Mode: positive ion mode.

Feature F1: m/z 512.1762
137.0596; 100.0 <C8H9O2+>
285.0752; 65.8 <C16H13O5+>
333.0961; 40.2 <C17H17O7+ loss of C6H13NO5>
283.0601; 35.5
303.0856; 29.9 <C16H15O6+>
315.0858; 28.9 <C17H15O6+ loss of C6H15NO6>
181.0645; 20.9 <C13H9O+>
265.0497; 15.9 <C16H9O4+>
297.0755; 15.0
211.0754; 14.9 <C14H11O2+>
153.0700; 12.7 <C12H9+>
480.1192; 12.2
163.0390; 12.0 <C9H7O3+>
239.0699; 12.0 <C15H11O3+>
135.0435; 11.4 <C8H7O2+>
191.0340; 11.1 <C10H7O4+>
237.0542; 10.5 <C15H9O3+>
85.0289; 9.8 <C4H5O2+>
209.0593; 9.8 <C14H9O2+>
165.0695; 9.3 <C13H9+>
179.0337; 9.3 <C9H7O4+>
255.0651; 9.2 <C15H11O4+>
Result: Likely formula C23H26O12 ([M+NH4]+, ion C23H30NO12+). Collision energy 27.5.

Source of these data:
Organism listed for the study: Alsophila spinulosa
Instrument: Q Exactive
Data set: Reference metabolome of Alsophila spinulosa, several tissues, redundant spectra removed
